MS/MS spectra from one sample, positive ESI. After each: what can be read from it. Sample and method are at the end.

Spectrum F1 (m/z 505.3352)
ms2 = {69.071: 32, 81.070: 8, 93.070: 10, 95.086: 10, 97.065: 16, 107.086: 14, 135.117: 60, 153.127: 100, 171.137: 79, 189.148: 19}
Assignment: Level 3: C26H48O9 | [M+H]+ | Rha-C10-C10 or isomer | CCCCCCCC(CC(=O)O)OC(=O)CC(CCCCCCC)OC1OC(C)C(O)C(O)C1O. Belongs to Fatty Acyls. Eluted at 311 s.
Peaks: 81.070 C6H9+ | 93.070 C7H9+ | 95.086 C7H11+ | 97.065 C6H9O+ | 107.086 C8H11+ | 135.117 C10H15+ | 153.127 C10H17O+ | 171.137 C10H19O2+ | 189.148 C10H21O3+

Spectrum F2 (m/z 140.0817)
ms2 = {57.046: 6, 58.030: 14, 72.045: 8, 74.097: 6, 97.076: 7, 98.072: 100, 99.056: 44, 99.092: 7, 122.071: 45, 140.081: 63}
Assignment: Ion formula C6H10N3O+; adduct and structure open. (p = 0.99). Eluted at 395 s.
Peaks: 57.046 C2H5N2+ (C4H5NO lost) | 58.030 C2H4NO+ (C4H6N2 lost) | 72.045 C3H6NO+ (C3H4N2 lost) | 97.076 C5H9N2+ (HNCO lost) | 98.072 C4H8N3+ (C2H2O lost) | 99.056 C4H7N2O+ (C2H3N lost) | 122.071 C6H8N3+ (H2O lost) | 140.081 C6H10N3O+ precursor

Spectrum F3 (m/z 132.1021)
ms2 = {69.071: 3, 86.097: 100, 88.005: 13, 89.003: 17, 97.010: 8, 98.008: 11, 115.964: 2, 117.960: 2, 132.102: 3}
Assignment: Ion C6H14NO2+, likely [M+H]+ of C6H13NO2; structure open. Class: Carboxylic acids and derivatives. (p = 1.00). Eluted at 335 s.
Peaks: 86.097 C5H12N+ (CH2O2 lost) | 132.102 C6H14NO2+ precursor
Possible structures for C6H13NO2 [M+H]+ (probability): Leucine, CC(C)CC(N)C(=O)O, p=0.13 | Isoleucine, CCC(C)C(N)C(=O)O, p=0.06 | Norleucine, CCCCC(N)C(=O)O, p=0.04 | something else, p=0.77

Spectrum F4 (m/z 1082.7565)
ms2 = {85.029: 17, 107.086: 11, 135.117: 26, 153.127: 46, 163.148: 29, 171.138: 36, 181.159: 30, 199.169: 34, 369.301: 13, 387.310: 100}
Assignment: Ion C56H108NO18+, likely [2M+NH4]+ of C28H52O9; structure open. Class: Fatty Acyls. Another ion of the same compound would help confirm this. (p = 0.92). Eluted at 347 s.
Peaks: 85.029 C4H5O2+ | 107.086 C8H11+ | 135.117 C10H15+ | 153.127 C10H17O+ | 163.148 C12H19+ | 171.138 C10H19O2+ | 181.159 C12H21O+ | 199.169 C12H23O2+ | 369.301 C22H41O4+ | 387.310 C22H43O5+

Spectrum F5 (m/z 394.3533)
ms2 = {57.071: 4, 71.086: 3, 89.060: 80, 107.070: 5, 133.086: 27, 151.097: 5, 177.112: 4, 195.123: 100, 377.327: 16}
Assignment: Ion C21H48NO5+, likely [M+NH4]+ of C21H44O5; structure open. Class: Organooxygen compounds. (p = 0.97). Eluted at 343 s.
Peaks: 107.070 C4H11O3+ | 151.097 C6H15O4+ | 195.123 C8H19O5+ (C13H29N lost) | 377.327 C21H45O5+ (NH3 lost)
Possible structures for C21H44O5 [M+NH4]+ (probability): 2-[2-[2-(2-tridecoxyethoxy)ethoxy]ethoxy]ethanol, CCCCCCCCCCCCCOCCOCCOCCOCCO, p=0.30 | 2-[2-[2-[2-(11-methyldodecoxy)ethoxy]ethoxy]ethoxy]ethanol, CC(C)CCCCCCCCCCOCCOCCOCCOCCO, p=0.05 | something else, p=0.65

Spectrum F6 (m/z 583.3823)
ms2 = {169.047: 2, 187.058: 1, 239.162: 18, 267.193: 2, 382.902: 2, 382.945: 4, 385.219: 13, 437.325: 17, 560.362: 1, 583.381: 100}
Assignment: Ion C30H56NaO9+, likely [M+Na]+ of C30H56O9; structure open. Class: Fatty Acyls. (p = 0.97). Eluted at 380 s.
Peaks: 169.047 C6H10NaO4+ | 187.058 C6H12NaO5+ | 239.162 C12H24NaO3+ | 267.193 C14H28NaO3+ | 385.219 C18H34NaO7+ (C12H22O2 lost) | 437.325 C24H46NaO5+ (C6H10O4 lost) | 583.381 C30H56NaO9+ precursor
Possible structures for C30H56O9 [M+Na]+ (probability): CCCCCCCCCC(CC(=O)O)OC(=O)CC(CCCCCCCCC)OC1OC(C)C(O)C(O)C1O, p=0.50 | something else, p=0.50

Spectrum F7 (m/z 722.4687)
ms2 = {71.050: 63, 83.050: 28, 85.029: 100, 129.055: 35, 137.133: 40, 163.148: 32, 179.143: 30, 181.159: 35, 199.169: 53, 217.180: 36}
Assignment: Ion C36H68NO13+, likely [M+NH4]+ of C36H64O13; structure open. (p = 0.99). Eluted at 346 s.
Peaks: 71.050 C4H7O+ | 83.050 C5H7O+ | 85.029 C4H5O2+ | 129.055 C6H9O3+ | 137.133 C10H17+ | 163.148 C12H19+ | 179.143 C12H19O+ | 181.159 C12H21O+ | 199.169 C12H23O2+ | 217.180 C12H25O3+

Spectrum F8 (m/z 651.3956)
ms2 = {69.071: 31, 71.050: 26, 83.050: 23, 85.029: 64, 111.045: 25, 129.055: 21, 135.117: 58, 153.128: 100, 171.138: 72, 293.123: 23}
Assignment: Ion C32H59O13+, likely [M+H]+ of C32H58O13; structure open. (p = 1.00). Eluted at 292 s.
Peaks: 69.071 C5H9+ | 71.050 C4H7O+ | 83.050 C5H7O+ | 85.029 C4H5O2+ | 111.045 C6H7O2+ | 129.055 C6H9O3+ | 135.117 C10H15+ | 153.128 C10H17O+ | 171.138 C10H19O2+ | 293.123 C12H21O8+
Possible structures for C32H58O13 [M+H]+ (probability): Rha-Rha-C10-C10, CCCCCCCC(CC(=O)O)OC(=O)CC(CCCCCCC)OC1OC(C)C(O)C(O)C1OC1OC(C)C(O)C(O)C1O, p=0.20 | CCCCCCCC(CC(=O)O)OC(=O)CC(CCCCCCC)OC1OC(C)C(O)C(OC2OC(C)C(O)C(O)C2O)C1O, p=0.05 | something else, p=0.75

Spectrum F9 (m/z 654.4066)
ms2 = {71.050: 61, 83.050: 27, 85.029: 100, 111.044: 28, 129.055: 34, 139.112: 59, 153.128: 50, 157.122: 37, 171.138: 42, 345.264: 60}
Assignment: Ion C31H60NO13+, likely [M+NH4]+ of C31H56O13; structure open. Class: Fatty Acyls. (p = 1.00). Eluted at 276 s.
Peaks: 71.050 C4H7O+ | 83.050 C5H7O+ | 85.029 C4H5O2+ | 111.044 C6H7O2+ | 129.055 C6H9O3+ | 139.112 C9H15O+ | 153.128 C10H17O+ | 157.122 C9H17O2+ | 171.138 C10H19O2+ | 345.264 C19H37O5+

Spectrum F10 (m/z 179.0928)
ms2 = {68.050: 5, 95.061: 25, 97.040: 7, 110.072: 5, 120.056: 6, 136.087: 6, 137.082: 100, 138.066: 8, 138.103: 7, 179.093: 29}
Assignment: Ion formula C8H11N4O+; adduct and structure open. (p = 1.00). Eluted at 416 s.
Peaks: 68.050 C4H6N+ (C4H5N3O lost) | 95.061 C5H7N2+ (C3H4N2O lost) | 97.040 C4H5N2O+ (C4H6N2 lost) | 110.072 C5H8N3+ (C3H3NO lost) | 120.056 C6H6N3+ (C2H5NO lost) | 136.087 C7H10N3+ (HNCO lost) | 137.082 C6H9N4+ (C2H2O lost) | 138.066 C6H8N3O+ (C2H3N lost) | 179.093 C8H11N4O+ precursor

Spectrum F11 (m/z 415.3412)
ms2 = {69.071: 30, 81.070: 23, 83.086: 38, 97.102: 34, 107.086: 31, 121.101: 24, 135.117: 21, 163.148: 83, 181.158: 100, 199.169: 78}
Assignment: Ion formula C24H47O5+; adduct and structure open. Possibly formed in the source. (p = 0.95). Eluted at 363 s.
Peaks: 69.071 C5H9+ | 81.070 C6H9+ | 83.086 C6H11+ | 97.102 C7H13+ | 107.086 C8H11+ | 121.101 C9H13+ | 135.117 C10H15+ | 163.148 C12H19+ | 181.158 C12H21O+ | 199.169 C12H23O2+

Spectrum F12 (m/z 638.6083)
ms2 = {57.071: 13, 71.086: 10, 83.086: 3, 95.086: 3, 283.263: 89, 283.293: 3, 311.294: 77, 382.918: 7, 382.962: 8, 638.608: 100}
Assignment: Ion formula C40H80NO4+; adduct and structure open. (p = 0.95). Eluted at 402 s.
Peaks: 57.071 C4H9+ | 71.086 C5H11+ | 283.263 C18H35O2+ | 311.294 C20H39O2+ | 638.608 C40H80NO4+ precursor

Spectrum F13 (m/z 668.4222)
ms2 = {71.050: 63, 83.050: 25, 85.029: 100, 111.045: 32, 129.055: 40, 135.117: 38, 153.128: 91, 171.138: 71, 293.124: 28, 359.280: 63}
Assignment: Ion C32H62NO13+, likely [M+NH4]+ of C32H58O13; structure open. (p = 1.00). Eluted at 297 s.
Peaks: 71.050 C4H7O+ | 83.050 C5H7O+ | 85.029 C4H5O2+ | 111.045 C6H7O2+ | 129.055 C6H9O3+ | 135.117 C10H15+ | 153.128 C10H17O+ | 171.138 C10H19O2+ | 293.124 C12H21O8+ | 359.280 C20H39O5+
Possible structures for C32H58O13 [M+NH4]+ (probability): Rha-Rha-C10-C10, CCCCCCCC(CC(=O)O)OC(=O)CC(CCCCCCC)OC1OC(C)C(O)C(O)C1OC1OC(C)C(O)C(O)C1O, p=0.33 | CCCCCCCC(CC(=O)O)OC(=O)CC(CCCCCCC)OC1OC(C)C(O)C(OC2OC(C)C(O)C(O)C2O)C1O, p=0.06 | something else, p=0.61

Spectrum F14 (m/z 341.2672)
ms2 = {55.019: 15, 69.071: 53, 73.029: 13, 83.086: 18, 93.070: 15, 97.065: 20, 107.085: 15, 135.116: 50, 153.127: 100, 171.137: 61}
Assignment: Ion formula C20H37O4+; adduct and structure open. (p = 1.00). Eluted at 311 s.
Peaks: 55.019 C3H3O+ | 69.071 C5H9+ | 73.029 C3H5O2+ | 83.086 C6H11+ | 93.070 C7H9+ | 97.065 C6H9O+ | 107.085 C8H11+ | 135.116 C10H15+ | 153.127 C10H17O+ (C10H20O3 lost) | 171.137 C10H19O2+ (C10H18O2 lost)

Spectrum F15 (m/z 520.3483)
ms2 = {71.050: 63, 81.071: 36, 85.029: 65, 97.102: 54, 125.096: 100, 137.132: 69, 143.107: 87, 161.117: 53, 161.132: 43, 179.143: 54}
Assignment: Ion C26H50NO9+, likely [M+NH4]+ of C26H46O9; structure open. (p = 0.95). Eluted at 296 s.
Peaks: 71.050 C4H7O+ | 81.071 C6H9+ | 85.029 C4H5O2+ | 97.102 C7H13+ | 125.096 C8H13O+ | 137.132 C10H17+ | 143.107 C8H15O2+ | 161.117 C8H17O3+ | 161.132 C12H17+ | 179.143 C12H19O+

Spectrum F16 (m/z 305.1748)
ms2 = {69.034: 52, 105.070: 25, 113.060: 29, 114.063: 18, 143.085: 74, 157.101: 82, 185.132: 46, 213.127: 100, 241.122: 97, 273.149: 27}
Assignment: Ion formula C18H25O4+; adduct and structure open. (p = 0.99). Eluted at 267 s.
Peaks: 69.034 C4H5O+ | 105.070 C8H9+ | 113.060 C6H9O2+ (C12H16O2 lost) | 143.085 C11H11+ (C7H14O4 lost) | 157.101 C12H13+ (C6H12O4 lost) | 185.132 C14H17+ (C4H8O4 lost) | 213.127 C15H17O+ (C3H8O3 lost) | 241.122 C16H17O2+ (C2H8O2 lost) | 273.149 C17H21O3+ (CH4O lost)

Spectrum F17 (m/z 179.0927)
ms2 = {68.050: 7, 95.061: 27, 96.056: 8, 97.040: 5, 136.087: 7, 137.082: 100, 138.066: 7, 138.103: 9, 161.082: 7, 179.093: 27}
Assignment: Ion formula C8H11N4O+; adduct and structure open. (p = 0.96). Eluted at 394 s.
Peaks: 68.050 C4H6N+ (C4H5N3O lost) | 95.061 C5H7N2+ (C3H4N2O lost) | 96.056 C4H6N3+ (C4H5NO lost) | 97.040 C4H5N2O+ (C4H6N2 lost) | 136.087 C7H10N3+ (HNCO lost) | 137.082 C6H9N4+ (C2H2O lost) | 138.066 C6H8N3O+ (C2H3N lost) | 161.082 C8H9N4+ (H2O lost) | 179.093 C8H11N4O+ precursor

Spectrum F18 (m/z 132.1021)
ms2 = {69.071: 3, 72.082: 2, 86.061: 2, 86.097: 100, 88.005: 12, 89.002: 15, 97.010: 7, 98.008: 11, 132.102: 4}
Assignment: Ion C6H14NO2+, likely [M+H]+ of C6H13NO2; structure open. Class: Carboxylic acids and derivatives. (p = 1.00). Eluted at 378 s.
Peaks: 86.097 C5H12N+ (CH2O2 lost) | 132.102 C6H14NO2+ precursor
Possible structures for C6H13NO2 [M+H]+ (probability): Leucine, CC(C)CC(N)C(=O)O, p=0.13 | Isoleucine, CCC(C)C(N)C(=O)O, p=0.06 | Norleucine, CCCCC(N)C(=O)O, p=0.04 | something else, p=0.77

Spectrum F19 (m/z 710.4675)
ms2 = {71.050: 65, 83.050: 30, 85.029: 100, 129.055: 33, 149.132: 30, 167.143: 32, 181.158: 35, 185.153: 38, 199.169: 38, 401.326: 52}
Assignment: Ion C35H68NO13+, likely [M+NH4]+ of C35H64O13; structure open. (p = 1.00). Eluted at 342 s.
Peaks: 71.050 C4H7O+ | 83.050 C5H7O+ | 85.029 C4H5O2+ | 129.055 C6H9O3+ | 149.132 C11H17+ | 167.143 C11H19O+ | 181.158 C12H21O+ | 185.153 C11H21O2+ | 199.169 C12H23O2+ | 401.326 C23H45O5+
Possible structures for C35H64O13 [M+NH4]+ (probability): CCCCCCCCCC(CC(=O)O)OC(=O)CC(CCCCCCCC)OC1OC(C)C(O)C(O)C1OC1OC(C)C(O)C(O)C1O (in silico), p=0.08 | CCCCCCCCCC(CC(=O)OC(CCCCCCCC)CC(=O)O)OC1OC(C)C(O)C(O)C1OC1OC(C)C(O)C(O)C1O (in silico), p=0.03 | something else, p=0.89

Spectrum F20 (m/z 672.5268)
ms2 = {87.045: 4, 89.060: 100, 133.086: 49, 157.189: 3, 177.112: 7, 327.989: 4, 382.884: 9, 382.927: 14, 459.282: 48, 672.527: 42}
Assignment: Ion C34H74NO11+, likely [M+NH4]+ of C34H70O11; structure open. Class: Organooxygen compounds. (p = 0.90). Eluted at 357 s.
Peaks: 87.045 C4H7O2+ | 89.060 C4H9O2+ | 133.086 C6H13O3+ | 177.112 C8H17O4+ | 459.282 C20H43O11+ | 672.527 C34H74NO11+ precursor
Possible structures for C34H70O11 [M+NH4]+ (probability): CCCCCCCCCCCCCCOCCOCCOCCOCCOCCOCCOCCOCCOCCOCCO, p=0.28 | CCCCCCCCCCCCC(C)OCCOCCOCCOCCOCCOCCOCCOCCOCCOCCO (in silico), p=0.05 | something else, p=0.67

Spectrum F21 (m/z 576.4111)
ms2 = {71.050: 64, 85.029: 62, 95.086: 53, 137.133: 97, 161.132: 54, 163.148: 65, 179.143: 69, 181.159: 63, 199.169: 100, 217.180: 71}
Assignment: Ion C30H58NO9+, likely [M+NH4]+ of C30H54O9; structure open. (p = 0.99). Eluted at 367 s.
Peaks: 71.050 C4H7O+ | 85.029 C4H5O2+ | 95.086 C7H11+ | 137.133 C10H17+ | 161.132 C12H17+ | 163.148 C12H19+ | 179.143 C12H19O+ | 181.159 C12H21O+ | 199.169 C12H23O2+ | 217.180 C12H25O3+

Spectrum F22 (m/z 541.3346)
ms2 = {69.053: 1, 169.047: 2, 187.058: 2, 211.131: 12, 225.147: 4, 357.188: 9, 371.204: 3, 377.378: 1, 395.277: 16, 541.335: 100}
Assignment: Ion C27H50NaO9+, likely [M+Na]+ of C27H50O9; structure open. Class: Fatty Acyls. (p = 0.99). Eluted at 330 s.
Peaks: 169.047 C6H10NaO4+ | 187.058 C6H12NaO5+ | 211.131 C10H20NaO3+ | 225.147 C11H22NaO3+ | 357.188 C16H30NaO7+ (C11H20O2 lost) | 371.204 C17H32NaO7+ (C10H18O2 lost) | 395.277 C21H40NaO5+ (C6H10O4 lost) | 541.335 C27H50NaO9+ precursor
Possible structures for C27H50O9 [M+Na]+ (probability): CCCCCCCCC(CC(=O)OC(CCCCCCC)CC(=O)O)OC1OC(C)C(O)C(O)C1O, p=0.07 | CCCCCCCCC(CC(=O)O)OC(=O)CC(CCCCCCC)OC1OC(C)C(O)C(O)C1O (in silico), p=0.06 | something else, p=0.87

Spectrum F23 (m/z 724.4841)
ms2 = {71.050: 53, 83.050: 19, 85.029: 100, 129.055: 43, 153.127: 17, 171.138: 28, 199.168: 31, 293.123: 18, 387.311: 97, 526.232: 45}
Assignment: Ion C36H70NO13+, likely [M+NH4]+ of C36H66O13; structure open. Class: Fatty Acyls. (p = 0.98). Eluted at 328 s.
Peaks: 71.050 C4H7O+ | 83.050 C5H7O+ | 85.029 C4H5O2+ | 129.055 C6H9O3+ | 153.127 C10H17O+ | 171.138 C10H19O2+ | 293.123 C12H21O8+ | 387.311 C22H43O5+
Possible structures for C36H66O13 [M+NH4]+ (probability): CCCCCCCCCC(CC(=O)O)OC(=O)CC(CCCCCCCCC)OC1OC(C)C(O)C(O)C1OC1OC(C)C(O)C(O)C1O, p=0.10 | something else, p=0.90

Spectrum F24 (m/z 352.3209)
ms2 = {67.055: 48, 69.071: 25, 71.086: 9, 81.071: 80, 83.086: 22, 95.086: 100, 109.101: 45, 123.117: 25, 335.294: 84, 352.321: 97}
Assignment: Ion formula C22H42NO2+; adduct and structure open. Class: Fatty Acyls. (p = 1.00). Eluted at 337 s.
Peaks: 67.055 C5H7+ | 69.071 C5H9+ | 71.086 C5H11+ | 81.071 C6H9+ | 83.086 C6H11+ | 95.086 C7H11+ | 109.101 C8H13+ | 123.117 C9H15+ | 335.294 C22H39O2+ (NH3 lost) | 352.321 C22H42NO2+ precursor

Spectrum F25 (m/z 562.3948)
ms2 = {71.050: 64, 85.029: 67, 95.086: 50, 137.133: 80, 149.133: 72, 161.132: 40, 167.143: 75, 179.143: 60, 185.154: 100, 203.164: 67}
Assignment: Ion C29H56NO9+, likely [M+NH4]+ of C29H52O9; structure open. (p = 1.00). Eluted at 349 s.
Peaks: 71.050 C4H7O+ | 85.029 C4H5O2+ | 95.086 C7H11+ | 137.133 C10H17+ | 149.133 C11H17+ | 161.132 C12H17+ | 167.143 C11H19O+ | 179.143 C12H19O+ | 185.154 C11H21O2+ | 203.164 C11H23O3+

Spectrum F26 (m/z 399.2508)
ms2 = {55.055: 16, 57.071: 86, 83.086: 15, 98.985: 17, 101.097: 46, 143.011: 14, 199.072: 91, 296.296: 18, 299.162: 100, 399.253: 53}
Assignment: Tri(butoxyethyl)phosphate, CCCCOCCOP(=O)(OCCOCCCC)OCCOCCCC; C18H39O7P, [M+H]+. No standard was run. Class: Organic phosphoric acids and derivatives. (p = 0.96). Eluted at 290 s.
Peaks: 55.055 C4H7+ | 57.071 C4H9+ | 83.086 C6H11+ | 98.985 H4O4P+ | 101.097 C6H13O+ | 143.011 C2H8O5P+ | 199.072 C6H16O5P+ | 299.162 C12H28O6P+ (C6H12O lost) | 399.253 C18H40O7P+ precursor
Possible structures for C18H39O7P [M+H]+ (probability): Tri(butoxyethyl)phosphate, CCCCOCCOP(=O)(OCCOCCCC)OCCOCCCC, p=0.96 | something else, p=0.04

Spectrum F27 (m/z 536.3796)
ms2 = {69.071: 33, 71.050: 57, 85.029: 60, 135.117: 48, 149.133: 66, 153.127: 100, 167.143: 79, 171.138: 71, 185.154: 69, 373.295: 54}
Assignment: Ion C27H54NO9+, likely [M+NH4]+ of C27H50O9; structure open. Class: Fatty Acyls. (p = 1.00). Eluted at 328 s.
Peaks: 69.071 C5H9+ | 71.050 C4H7O+ | 85.029 C4H5O2+ | 135.117 C10H15+ | 149.133 C11H17+ | 153.127 C10H17O+ | 167.143 C11H19O+ | 171.138 C10H19O2+ | 185.154 C11H21O2+ | 373.295 C21H41O5+ (C6H13NO4 lost)
Possible structures for C27H50O9 [M+NH4]+ (probability): CCCCCCCCC(CC(=O)OC(CCCCCCC)CC(=O)O)OC1OC(C)C(O)C(O)C1O, p=0.07 | CCCCCCCCC(CC(=O)O)OC(=O)CC(CCCCCCC)OC1OC(C)C(O)C(O)C1O (in silico), p=0.03 | something else, p=0.90

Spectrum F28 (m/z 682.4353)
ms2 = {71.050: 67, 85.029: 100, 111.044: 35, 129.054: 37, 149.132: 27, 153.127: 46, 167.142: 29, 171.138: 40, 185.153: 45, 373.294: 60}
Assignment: Ion C33H64NO13+, likely [M+NH4]+ of C33H60O13; structure open. (p = 0.99). Eluted at 313 s.
Peaks: 71.050 C4H7O+ | 85.029 C4H5O2+ | 111.044 C6H7O2+ | 129.054 C6H9O3+ | 149.132 C11H17+ | 153.127 C10H17O+ | 167.142 C11H19O+ | 171.138 C10H19O2+ | 185.153 C11H21O2+ | 373.294 C21H41O5+

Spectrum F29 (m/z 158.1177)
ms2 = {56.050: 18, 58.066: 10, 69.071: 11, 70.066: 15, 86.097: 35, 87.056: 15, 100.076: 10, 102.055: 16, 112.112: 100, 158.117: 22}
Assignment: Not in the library, but it fragments like 2-methyl-2-(piperidin-1-yl)propanoic acid (CC(C)(C(=O)O)N1CCCCC1) offset by -14.0157 = -CH2. 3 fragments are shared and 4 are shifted. Ion C8H16NO2+, neutral C8H15NO2. Treat the relationship as a lead only. Eluted at 389 s.
Peaks: 56.050 C3H6N+ (C5H10O2 lost) | 58.066 C3H8N+ (C5H8O2 lost) | 69.071 C5H9+ (C3H7NO2 lost) | 70.066 C4H8N+ (C4H8O2 lost) | 86.097 C5H12N+ (C3H4O2 lost) | 112.112 C7H14N+ (CH2O2 lost) | 158.117 C8H16NO2+ precursor

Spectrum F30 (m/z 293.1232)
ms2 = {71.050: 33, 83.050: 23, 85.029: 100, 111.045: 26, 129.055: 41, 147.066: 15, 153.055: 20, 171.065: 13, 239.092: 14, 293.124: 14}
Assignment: Ion formula C12H21O8+; adduct and structure open. (p = 1.00). Eluted at 293 s.
Peaks: 71.050 C4H7O+ | 83.050 C5H7O+ | 85.029 C4H5O2+ | 111.045 C6H7O2+ (C6H14O6 lost) | 129.055 C6H9O3+ (C6H12O5 lost) | 147.066 C6H11O4+ (C6H10O4 lost) | 153.055 C8H9O3+ (C4H12O5 lost) | 171.065 C8H11O4+ (C4H10O4 lost) | 239.092 C12H15O5+ (3 H2O lost) | 293.124 C12H21O8+ precursor

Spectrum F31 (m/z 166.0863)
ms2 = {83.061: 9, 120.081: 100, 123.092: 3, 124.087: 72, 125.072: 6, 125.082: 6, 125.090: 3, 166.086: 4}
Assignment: Phenylalanine, NC(Cc1ccccc1)C(=O)O; C9H11NO2, [M+H]+. No standard was run. Class: Carboxylic acids and derivatives. (p = 0.91). Eluted at 394 s.
Peaks: 120.081 C8H10N+ phenylalanine immonium | 166.086 C9H12NO2+ precursor
Possible structures for C9H11NO2 [M+H]+ (probability): Phenylalanine, NC(Cc1ccccc1)C(=O)O, p=0.91 | something else, p=0.09

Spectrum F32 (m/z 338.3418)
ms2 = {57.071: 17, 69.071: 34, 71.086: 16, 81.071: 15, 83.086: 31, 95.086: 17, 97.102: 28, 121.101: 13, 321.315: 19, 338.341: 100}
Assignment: FA 22:1 amide, C22H43NO, [M+H]+ (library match). Class: fatty acid amide. Eluted at 414 s.
Peaks: 57.071 C4H9+ | 69.071 C5H9+ | 71.086 C5H11+ | 81.071 C6H9+ | 83.086 C6H11+ | 95.086 C7H11+ | 97.102 C7H13+ | 121.101 C9H13+ | 321.315 C22H41O+ (NH3 lost) | 338.341 C22H44NO+ precursor

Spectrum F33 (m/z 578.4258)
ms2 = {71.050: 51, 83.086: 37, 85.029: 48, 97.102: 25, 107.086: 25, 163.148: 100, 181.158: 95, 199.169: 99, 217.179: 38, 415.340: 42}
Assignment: Ion C30H60NO9+, likely [M+NH4]+ of C30H56O9; structure open. Class: Fatty Acyls. (p = 1.00). Eluted at 379 s.
Peaks: 71.050 C4H7O+ | 83.086 C6H11+ | 85.029 C4H5O2+ | 97.102 C7H13+ | 107.086 C8H11+ | 163.148 C12H19+ | 181.158 C12H21O+ | 199.169 C12H23O2+ | 217.179 C12H25O3+ | 415.340 C24H47O5+ (C6H13NO4 lost)
Possible structures for C30H56O9 [M+NH4]+ (probability): CCCCCCCCCC(CC(=O)O)OC(=O)CC(CCCCCCCCC)OC1OC(C)C(O)C(O)C1O, p=0.27 | something else, p=0.73

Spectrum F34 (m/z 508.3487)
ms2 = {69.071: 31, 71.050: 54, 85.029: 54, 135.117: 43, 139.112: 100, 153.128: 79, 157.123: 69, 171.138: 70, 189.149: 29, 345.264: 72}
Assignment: Ion C25H50NO9+, likely [M+NH4]+ of C25H46O9; structure open. Class: Fatty Acyls. (p = 1.00). Eluted at 292 s.
Peaks: 69.071 C5H9+ | 71.050 C4H7O+ | 85.029 C4H5O2+ | 135.117 C10H15+ | 139.112 C9H15O+ | 153.128 C10H17O+ | 157.123 C9H17O2+ | 171.138 C10H19O2+ | 189.149 C10H21O3+ | 345.264 C19H37O5+ (C6H13NO4 lost)
Possible structures for C25H46O9 [M+NH4]+ (probability): CCCCCCCC(CC(=O)O)OC(=O)CC(CCCCCC)OC1OC(C)C(O)C(O)C1O, p=0.13 | CCCCCCCC(CC(=O)OC(CCCCCC)CC(=O)O)OC1OC(C)C(O)C(O)C1O (in silico), p=0.05 | something else, p=0.82

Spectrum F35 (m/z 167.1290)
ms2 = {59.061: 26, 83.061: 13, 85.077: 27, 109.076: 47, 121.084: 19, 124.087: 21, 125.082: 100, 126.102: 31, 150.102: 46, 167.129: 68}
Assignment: Ion formula C8H15N4+; adduct and structure open. (p = 0.99). Eluted at 395 s.
Peaks: 59.061 C2H7N2+ (C6H8N2 lost) | 83.061 C4H7N2+ (C4H8N2 lost) | 85.077 C4H9N2+ (C4H6N2 lost) | 109.076 C6H9N2+ (C2H6N2 lost) | 124.087 C6H10N3+ (C2H5N lost) | 125.082 C5H9N4+ (C3H6 lost) | 126.102 C6H12N3+ (C2H3N lost) | 150.102 C8H12N3+ (NH3 lost) | 167.129 C8H15N4+ precursor

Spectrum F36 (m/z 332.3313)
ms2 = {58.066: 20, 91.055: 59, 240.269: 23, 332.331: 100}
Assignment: Benzyl-dimethyl-tetradecylammonium, CCCCCCCCCCCCCC[N+](C)(C)Cc1ccccc1 or a close isomer (C23H42N, [M]+). (p = 0.97). Eluted at 282 s.
Peaks: 58.066 C3H8N+ | 91.055 C7H7+ | 240.269 C16H34N+ (C7H8 lost) | 332.331 C23H42N+ precursor
Possible structures for C23H42N [M]+ (probability): Benzyl-dimethyl-tetradecylammonium, CCCCCCCCCCCCCC[N+](C)(C)Cc1ccccc1, p=0.97 | something else, p=0.03

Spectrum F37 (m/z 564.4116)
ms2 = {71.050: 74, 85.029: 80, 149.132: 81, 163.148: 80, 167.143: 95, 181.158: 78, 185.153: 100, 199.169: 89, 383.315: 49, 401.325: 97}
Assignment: Ion C29H58NO9+, likely [M+NH4]+ of C29H54O9; structure open. Class: Fatty Acyls. (p = 1.00). Eluted at 366 s.
Peaks: 71.050 C4H7O+ | 85.029 C4H5O2+ | 149.132 C11H17+ | 163.148 C12H19+ | 167.143 C11H19O+ | 181.158 C12H21O+ | 185.153 C11H21O2+ | 199.169 C12H23O2+ | 383.315 C23H43O4+ (C6H15NO5 lost) | 401.325 C23H45O5+ (C6H13NO4 lost)
Possible structures for C29H54O9 [M+NH4]+ (probability): CCCCCCCCCC(CC(=O)OC(CCCCCCCC)CC(=O)O)OC1OC(C)C(O)C(O)C1O (in silico), p=0.07 | CCCCCCCCCC(CC(=O)O)OC(=O)CC(CCCCCCCC)OC1OC(C)C(O)C(O)C1O (in silico), p=0.06 | something else, p=0.87

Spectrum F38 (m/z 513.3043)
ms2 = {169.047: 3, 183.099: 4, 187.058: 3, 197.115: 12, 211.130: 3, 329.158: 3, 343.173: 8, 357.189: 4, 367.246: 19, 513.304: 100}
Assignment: Ion C25H46NaO9+, likely [M+Na]+ of C25H46O9; structure open. Class: Fatty Acyls. (p = 1.00). Eluted at 294 s.
Peaks: 169.047 C6H10NaO4+ | 183.099 C8H16NaO3+ | 187.058 C6H12NaO5+ | 197.115 C9H18NaO3+ | 211.130 C10H20NaO3+ | 329.158 C14H26NaO7+ (C11H20O2 lost) | 343.173 C15H28NaO7+ (C10H18O2 lost) | 357.189 C16H30NaO7+ (C9H16O2 lost) | 367.246 C19H36NaO5+ (C6H10O4 lost) | 513.304 C25H46NaO9+ precursor
Possible structures for C25H46O9 [M+Na]+ (probability): CCCCCCCC(CC(=O)O)OC(=O)CC(CCCCCC)OC1OC(C)C(O)C(O)C1O, p=0.24 | CCCCCCCC(CC(=O)OC(CCCCCC)CC(=O)O)OC1OC(C)C(O)C(O)C1O (in silico), p=0.03 | something else, p=0.73

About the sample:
Acquired on: Q Exactive Focus
Preparation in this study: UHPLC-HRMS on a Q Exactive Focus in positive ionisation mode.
Study design: Training dataset for computational metabolomics workshops. Pseudomonas aeruginosa PA14 wild type is compared with an M1 mutant, alongside medium controls and pooled QC samples.
Method: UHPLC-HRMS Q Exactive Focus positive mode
Run type: pooled QC
Dataset: PA M1 PA14 dataset workshop material
MassIVE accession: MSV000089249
